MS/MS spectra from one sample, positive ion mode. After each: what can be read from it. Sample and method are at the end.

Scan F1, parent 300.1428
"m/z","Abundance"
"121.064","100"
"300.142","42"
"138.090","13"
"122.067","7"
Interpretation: Likely formula C14H21NO6 ([M+H]+, ion C14H22NO6+). Eluted at 0.3 min.
Candidates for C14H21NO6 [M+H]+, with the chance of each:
NCCc1ccc(OC2OC(CO)C(O)C(O)C2O)cc1 (in silico), p=15%
not listed, p=85%

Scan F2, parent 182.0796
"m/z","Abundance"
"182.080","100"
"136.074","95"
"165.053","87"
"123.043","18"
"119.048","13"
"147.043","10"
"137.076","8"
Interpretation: Putatively Tyrosine (C9H11NO3, [M+H]+): NC(Cc1ccc(O)cc1)C(=O)O Isomers are not excluded. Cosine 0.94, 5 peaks. Eluted at 0.4 min.

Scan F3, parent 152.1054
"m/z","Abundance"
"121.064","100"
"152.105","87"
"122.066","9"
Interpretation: The ion is C9H14NO+. Eluted at 0.6 min.

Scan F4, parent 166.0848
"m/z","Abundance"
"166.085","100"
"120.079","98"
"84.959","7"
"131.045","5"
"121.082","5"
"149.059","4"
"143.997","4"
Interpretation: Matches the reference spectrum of Phenylalanine. Formula C9H11NO2, ion [M+H]+, structure NC(Cc1ccccc1)C(=O)O. (Carboxylic acids and derivatives). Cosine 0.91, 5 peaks. Eluted at 0.8 min.

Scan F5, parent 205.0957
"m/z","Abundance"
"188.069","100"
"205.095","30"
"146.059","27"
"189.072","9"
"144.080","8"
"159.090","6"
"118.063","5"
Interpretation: Neutral formula C11H12N2O2 ([M+H]+); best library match Tryptophan, SMILES NC(Cc1c[nH]c2ccccc12)C(=O)O. The isomer O=C(O)CNCc1c[nH]c2ccccc12 fits about as well. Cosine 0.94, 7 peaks. Eluted at 1.3 min.

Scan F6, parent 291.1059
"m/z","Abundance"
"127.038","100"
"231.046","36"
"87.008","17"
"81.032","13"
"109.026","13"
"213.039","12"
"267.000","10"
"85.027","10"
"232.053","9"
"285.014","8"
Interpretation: The ion is C12H19O8+. Class: Organooxygen compounds. Eluted at 1.4 min.
Candidates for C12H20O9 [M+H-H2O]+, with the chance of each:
CC(C)OC1OC(COC(=O)CC(=O)O)C(O)C(O)C1O (in silico), p=18%
not listed, p=82%

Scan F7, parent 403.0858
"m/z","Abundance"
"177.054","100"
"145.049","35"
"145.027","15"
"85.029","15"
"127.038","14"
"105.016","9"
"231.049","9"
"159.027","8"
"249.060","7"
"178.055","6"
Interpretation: Likely formula C16H18O12 ([M+H]+, ion C16H19O12+). Eluted at 1.6 min.

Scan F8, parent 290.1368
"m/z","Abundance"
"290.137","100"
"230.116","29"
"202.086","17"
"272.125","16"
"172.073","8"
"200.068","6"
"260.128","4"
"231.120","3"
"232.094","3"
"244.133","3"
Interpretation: Peaks explained: 272.125 C16H18NO3+, 230.116 C14H16NO2+, 202.086 C12H12NO2+. Likely formula C16H19NO4 ([M+H]+, ion C16H20NO4+). Class: Quinolines and derivatives. Eluted at 1.6 min.

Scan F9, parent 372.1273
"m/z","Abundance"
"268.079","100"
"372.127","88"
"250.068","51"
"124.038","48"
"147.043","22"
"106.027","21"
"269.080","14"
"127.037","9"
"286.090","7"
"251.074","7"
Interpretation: Likely formula C16H21NO9 ([M+H]+, ion C16H22NO9+). Eluted at 1.6 min.
Candidates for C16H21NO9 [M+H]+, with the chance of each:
CC(C)(OC1OC(COC(=O)c2cccnc2)C(O)C(O)C1O)C(=O)O (in silico), p=13%
not listed, p=87%

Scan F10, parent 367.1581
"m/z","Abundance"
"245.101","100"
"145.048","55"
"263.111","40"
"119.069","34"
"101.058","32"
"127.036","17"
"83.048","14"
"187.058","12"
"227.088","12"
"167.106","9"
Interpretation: Fragments: 263.111 C11H19O7+, 245.101 C11H17O6+, 145.048 C6H9O4+, 127.036 C6H7O3+, 119.069 C5H11O3+, 101.058 C5H9O2+. Likely formula C15H26O10 ([M+H]+, ion C15H27O10+). Class: Saccharolipids. Eluted at 1.7 min.

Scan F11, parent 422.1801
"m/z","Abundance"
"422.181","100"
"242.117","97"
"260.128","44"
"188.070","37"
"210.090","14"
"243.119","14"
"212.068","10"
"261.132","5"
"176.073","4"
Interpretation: Main product ions: 260.128 C15H18NO3+, 242.117 C15H16NO2+, 188.070 C11H10NO2+. Likely formula C21H27NO8 ([M+H]+, ion C21H28NO8+). Class: Quinolines and derivatives. Eluted at 1.8 min.
Candidates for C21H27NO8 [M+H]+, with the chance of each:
COc1c2c(nc3ccccc13)OC(C)(C)C(OC1OC(CO)C(O)C(O)C1O)C2 (in silico), p=12%
not listed, p=88%

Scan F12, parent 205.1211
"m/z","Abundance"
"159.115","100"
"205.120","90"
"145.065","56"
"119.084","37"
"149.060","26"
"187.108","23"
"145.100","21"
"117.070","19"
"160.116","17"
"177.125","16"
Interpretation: The ion is C13H17O2+. Eluted at 1.8 min.

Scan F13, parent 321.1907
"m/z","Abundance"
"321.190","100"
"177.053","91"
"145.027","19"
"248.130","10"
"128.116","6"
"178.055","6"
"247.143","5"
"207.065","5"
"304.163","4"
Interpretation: Fragment formulas: 177.053 C10H9O3+, 145.027 C9H5O2+, 128.116 C6H14N3+. Likely formula C16H24N4O3 ([M+H]+, ion C16H25N4O3+). Eluted at 1.9 min.
Candidates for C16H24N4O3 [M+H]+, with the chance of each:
CN=C(N)NCCCCNC(=O)C=Cc1ccc(O)c(OC)c1 (in silico), p=20%
not listed, p=80%

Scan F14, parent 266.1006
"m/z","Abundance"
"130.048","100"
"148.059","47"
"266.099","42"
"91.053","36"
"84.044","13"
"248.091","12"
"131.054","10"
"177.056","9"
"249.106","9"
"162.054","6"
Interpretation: C13H15NO5, [M+H]+: N-Phenylacetylglutamic acid or an isomer (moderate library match). O=C(O)CCC(NC(=O)Cc1ccccc1)C(=O)O. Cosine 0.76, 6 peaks. Eluted at 1.9 min.

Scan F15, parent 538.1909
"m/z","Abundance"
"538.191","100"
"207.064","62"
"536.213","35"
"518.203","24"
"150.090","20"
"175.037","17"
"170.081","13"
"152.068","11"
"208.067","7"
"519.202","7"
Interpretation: Likely formula C25H31NO12 ([M+H]+, ion C25H32NO12+). Eluted at 2.1 min.
Candidates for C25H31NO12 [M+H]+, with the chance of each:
COc1cc(C=CC(=O)OCC2OC(OCc3cnc(C)c(O)c3CO)C(O)C(O)C2O)cc(OC)c1O (in silico), p=18%
not listed, p=82%

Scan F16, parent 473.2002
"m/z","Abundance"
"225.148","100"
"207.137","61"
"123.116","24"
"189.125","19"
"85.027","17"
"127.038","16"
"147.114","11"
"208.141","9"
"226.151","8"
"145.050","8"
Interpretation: Likely formula C22H32O11 ([M+H]+, ion C22H33O11+). Eluted at 2.2 min.

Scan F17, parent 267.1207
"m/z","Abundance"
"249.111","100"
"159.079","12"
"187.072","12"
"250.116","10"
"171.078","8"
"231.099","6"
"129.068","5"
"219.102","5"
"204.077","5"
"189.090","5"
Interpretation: Likely formula C14H18O5 ([M+H]+, ion C14H19O5+). Eluted at 2.2 min.

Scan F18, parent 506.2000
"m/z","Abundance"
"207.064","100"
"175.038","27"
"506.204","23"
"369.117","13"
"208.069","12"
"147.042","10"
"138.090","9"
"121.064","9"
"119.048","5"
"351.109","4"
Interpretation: Likely formula C25H31NO10 ([M+H]+, ion C25H32NO10+). Eluted at 2.2 min.
Candidates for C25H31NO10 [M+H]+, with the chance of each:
COc1cc(C=CC(=O)OCC2OC(Oc3ccc(CCN)cc3)C(O)C(O)C2O)cc(OC)c1O (in silico), p=19%
not listed, p=81%

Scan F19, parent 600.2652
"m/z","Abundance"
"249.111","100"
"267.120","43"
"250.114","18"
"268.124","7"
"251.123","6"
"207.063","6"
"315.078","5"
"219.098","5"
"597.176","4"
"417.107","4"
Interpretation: Formula C28H38O13, ion [M+NH4]+. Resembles Lyoniresinol 9'-glucoside (C1(COC2OC(CO)C(O)C(O)C2O)C(CO)Cc2cc(OC)c(O)c(OC)c2C1c1cc(OC)c(O)c(OC)c1) but not peak for peak; possibly an isomer. Could also be COc1cc(C2c3cc(OC)c(OC4OC(CO)C(O)C(O)C4O)c(OC)c3CC(CO)C2CO)cc(OC)c1O. Belongs to Lignans, neolignans and related compounds > Lignan glycosides. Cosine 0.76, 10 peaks. Eluted at 2.2 min.

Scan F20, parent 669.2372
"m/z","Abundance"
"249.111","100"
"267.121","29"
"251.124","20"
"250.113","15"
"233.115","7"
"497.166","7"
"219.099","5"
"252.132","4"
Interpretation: Likely formula C31H40O16 ([M+H]+, ion C31H41O16+). Class: Lignan glycosides. Eluted at 2.4 min.
Candidates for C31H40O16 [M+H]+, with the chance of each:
COc1cc(C2c3c(cc(OC)c(O)c3OC)CC(CO)C2COC2OC(COC(=O)CC(=O)O)C(O)C(O)C2O)cc(OC)c1O (in silico), p=16%
COc1cc(C2c3c(cc(OC)c(O)c3OC)CC(COC3OC(COC(=O)CC(=O)O)C(O)C(O)C3O)C2CO)cc(OC)c1O (in silico), p=4%
not listed, p=80%

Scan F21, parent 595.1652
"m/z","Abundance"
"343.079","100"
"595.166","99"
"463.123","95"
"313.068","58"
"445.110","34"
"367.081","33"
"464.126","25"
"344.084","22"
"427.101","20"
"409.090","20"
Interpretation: The ion is C27H31O15+. Eluted at 2.4 min.

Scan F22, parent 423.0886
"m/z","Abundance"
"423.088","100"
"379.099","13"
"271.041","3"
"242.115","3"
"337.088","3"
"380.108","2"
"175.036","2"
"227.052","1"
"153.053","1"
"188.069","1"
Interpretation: Likely formula C17H20O11 ([M+Na]+, ion C17H20NaO11+). Eluted at 2.5 min.

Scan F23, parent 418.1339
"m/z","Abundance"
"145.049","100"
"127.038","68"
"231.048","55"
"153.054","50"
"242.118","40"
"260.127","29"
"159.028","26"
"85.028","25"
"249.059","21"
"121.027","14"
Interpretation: The ion is C17H24NO11+. Class: Organooxygen compounds. Eluted at 2.5 min.

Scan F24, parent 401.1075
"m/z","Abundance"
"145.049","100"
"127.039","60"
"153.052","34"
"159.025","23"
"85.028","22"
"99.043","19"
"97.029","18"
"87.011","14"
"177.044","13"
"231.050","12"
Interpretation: Likely formula C17H20O11 ([M+H]+, ion C17H21O11+). Class: Organooxygen compounds. Eluted at 2.5 min.
Candidates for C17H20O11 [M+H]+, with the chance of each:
COC(=O)c1ccccc1OC1OC(COC(=O)CC(=O)O)C(O)C(O)C1O (in silico), p=18%
not listed, p=82%

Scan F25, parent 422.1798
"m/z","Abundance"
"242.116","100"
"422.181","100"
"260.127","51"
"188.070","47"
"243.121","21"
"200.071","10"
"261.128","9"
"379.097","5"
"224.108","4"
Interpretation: Fragment formulas: 260.127 C15H18NO3+, 242.116 C15H16NO2+, 188.070 C11H10NO2+. Likely formula C21H27NO8 ([M+H]+, ion C21H28NO8+). Class: Quinolines and derivatives. Eluted at 2.5 min.

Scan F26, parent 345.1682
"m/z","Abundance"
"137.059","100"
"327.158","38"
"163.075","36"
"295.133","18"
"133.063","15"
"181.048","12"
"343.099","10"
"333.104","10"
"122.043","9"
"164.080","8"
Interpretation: Main product ions: 327.158 C20H23O4+, 181.048 C9H9O4+, 137.059 C8H9O2+, 133.063 C9H9O+. The ion is C20H25O5+. Eluted at 2.5 min.
Candidates, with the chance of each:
Secoisolariciresinol, COc1cc(CC(CO)C(CO)Cc2ccc(O)c(OC)c2)ccc1O as [M+H-H2O]+, p=22%
3,4-Divanillyltetrahydrofuran, COc1cc(CC2COCC2Cc2ccc(O)c(OC)c2)ccc1O as [M+H]+, p=9%
C=CCC1CC2(C(C)Cc3ccc(OC)c(O)c3)OCOC2=CC1=O as [M+H]+, p=4%
not listed, p=65%

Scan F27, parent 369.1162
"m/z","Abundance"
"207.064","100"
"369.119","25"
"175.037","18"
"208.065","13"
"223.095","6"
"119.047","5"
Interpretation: Main product ions: 223.095 C12H15O4+, 207.064 C11H11O4+, 175.037 C10H7O3+, 119.047 C8H7O+. The ion is C17H21O9+. Class: Cinnamic acids and derivatives. Eluted at 2.5 min.

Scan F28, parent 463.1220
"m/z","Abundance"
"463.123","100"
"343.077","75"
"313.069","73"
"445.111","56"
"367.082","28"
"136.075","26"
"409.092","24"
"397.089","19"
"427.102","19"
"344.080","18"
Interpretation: Fragment formulas: 445.111 C22H21O10+, 343.077 C18H15O7+, 313.069 C17H13O6+. The ion is C22H23O11+. Class: Flavonoids. Eluted at 2.6 min.

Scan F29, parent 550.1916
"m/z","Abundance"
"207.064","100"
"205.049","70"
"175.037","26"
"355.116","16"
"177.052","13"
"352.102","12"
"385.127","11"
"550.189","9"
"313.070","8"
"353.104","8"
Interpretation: Assigned ions: 355.116 C20H19O6+, 207.064 C11H11O4+, 205.049 C11H9O4+, 175.037 C10H7O3+. Likely formula C26H31NO12 ([M+H]+, ion C26H32NO12+). Eluted at 2.7 min.
Candidates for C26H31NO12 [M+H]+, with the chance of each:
COc1cc(C(O)C(CO)Oc2c(OC)cc(C=CC(=O)NC(CCC(=O)O)C(=O)O)cc2OC)ccc1O (in silico), p=15%
not listed, p=85%

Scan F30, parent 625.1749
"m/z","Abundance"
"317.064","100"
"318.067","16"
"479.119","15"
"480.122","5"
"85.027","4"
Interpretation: Fragments: 317.064 C16H13O7+, 85.027 C4H5O2+. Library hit: isorhamnetin-3-O-rutinoside; C28H32O16; [M+H]+; COc1cc(-c2oc3cc(O)cc(O)c3c(=O)c2OC2OC(COC3OC(C)C(O)C(O)C3O)C(O)C(O)C2O)ccc1O. Alternative with the same formula: Isorhamnetin 3-O-neohesperidoside (COc1cc(-c2oc3cc(O)cc(O)c3c(=O)c2OC2OC(CO)C(O)C(O)C2OC2OC(C)C(O)C(O)C2O)ccc1O). Eluted at 2.7 min.

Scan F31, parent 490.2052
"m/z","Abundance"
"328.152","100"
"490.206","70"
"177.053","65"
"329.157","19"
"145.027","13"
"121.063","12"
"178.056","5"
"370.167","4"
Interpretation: Main product ions: 328.152 C19H22NO4+, 177.053 C10H9O3+, 145.027 C9H5O2+. Likely formula C25H31NO9 ([M+H]+, ion C25H32NO9+). Eluted at 2.7 min.

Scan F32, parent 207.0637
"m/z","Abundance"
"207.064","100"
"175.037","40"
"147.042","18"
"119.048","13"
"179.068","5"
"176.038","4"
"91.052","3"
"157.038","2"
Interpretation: Peaks explained: 175.037 C10H7O3+, 147.042 C9H7O2+. The ion is C11H11O4+. Class: Cinnamic acids and derivatives. May be an in-source fragment. Eluted at 2.8 min.

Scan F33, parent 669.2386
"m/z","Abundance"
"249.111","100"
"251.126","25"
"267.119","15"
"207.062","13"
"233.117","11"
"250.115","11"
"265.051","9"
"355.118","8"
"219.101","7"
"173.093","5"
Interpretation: Likely formula C31H40O16 ([M+H]+, ion C31H41O16+). Eluted at 2.9 min.
Candidates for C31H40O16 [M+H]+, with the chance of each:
COc1cc(C2c3c(cc(OC)c(O)c3OC)CC(CO)C2COC2OC(COC(=O)CC(=O)O)C(O)C(O)C2O)cc(OC)c1O (in silico), p=16%
COc1cc(C2c3c(cc(OC)c(O)c3OC)CC(COC3OC(COC(=O)CC(=O)O)C(O)C(O)C3O)C2CO)cc(OC)c1O (in silico), p=4%
not listed, p=80%

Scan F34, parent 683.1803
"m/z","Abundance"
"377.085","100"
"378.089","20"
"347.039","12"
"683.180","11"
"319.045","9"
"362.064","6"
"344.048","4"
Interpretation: Peaks explained: 377.085 C18H17O9+, 347.039 C16H11O9+. Likely formula C30H34O18 ([M+H]+, ion C30H35O18+). Eluted at 3.0 min.

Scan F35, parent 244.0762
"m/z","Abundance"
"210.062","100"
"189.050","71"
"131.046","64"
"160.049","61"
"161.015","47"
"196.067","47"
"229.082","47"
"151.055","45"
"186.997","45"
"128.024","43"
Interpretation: Not annotated. Eluted at 3.3 min.

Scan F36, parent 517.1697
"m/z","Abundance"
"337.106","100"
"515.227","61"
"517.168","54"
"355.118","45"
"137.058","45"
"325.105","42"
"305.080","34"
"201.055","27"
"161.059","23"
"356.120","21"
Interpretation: Fragment formulas: 337.106 C20H17O5+, 137.058 C8H9O2+. The ion is C26H29O11+. Class: 2-arylbenzofuran flavonoids. Eluted at 3.5 min.

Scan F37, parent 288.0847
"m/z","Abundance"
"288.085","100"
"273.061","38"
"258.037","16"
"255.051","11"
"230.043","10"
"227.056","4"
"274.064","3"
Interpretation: Main product ions: 258.037 C13H8NO5+, 230.043 C12H8NO4+. Likely formula C15H13NO5 ([M+H]+, ion C15H14NO5+). Class: Quinolines and derivatives. Eluted at 4.0 min.
Candidates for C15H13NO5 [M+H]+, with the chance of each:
Citrusinine II, COc1c(O)cc(O)c2c(=O)c3cccc(O)c3n(C)c12, p=24%
COc1c(O)cc(OC)c2c(=O)c3cccc(O)c3[nH]c12 (in silico), p=5%
not listed, p=71%

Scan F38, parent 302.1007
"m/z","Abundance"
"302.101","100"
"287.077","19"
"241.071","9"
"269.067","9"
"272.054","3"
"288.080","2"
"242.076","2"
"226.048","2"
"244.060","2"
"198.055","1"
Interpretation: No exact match. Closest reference: 2-hydroxy-1,3-dimethoxy-10-methylacridin-9-one, COc1cc2c(c(OC)c1O)c(=O)c1ccccc1n2C ([M+H]+ 286.1074), shifted by +15.9949 (+O). That gives C16H15NO5 ([M+H]+). Likely change: an extra oxygen (hydroxylated or oxidized form). Treat the relationship as a lead only. Eluted at 4.4 min.

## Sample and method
Organism or sample type: Citrus sinensis
Acquired on: maXis 4G
Study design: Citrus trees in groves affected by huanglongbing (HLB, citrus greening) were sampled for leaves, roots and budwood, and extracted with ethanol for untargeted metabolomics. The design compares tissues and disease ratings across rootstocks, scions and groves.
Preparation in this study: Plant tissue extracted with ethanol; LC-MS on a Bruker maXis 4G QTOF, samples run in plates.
Health: Unclassified
Strain: Parson Brown
Material: Roots
Hlb disease rating: 2
Genotype: rootstock: Sour Orange
Dataset: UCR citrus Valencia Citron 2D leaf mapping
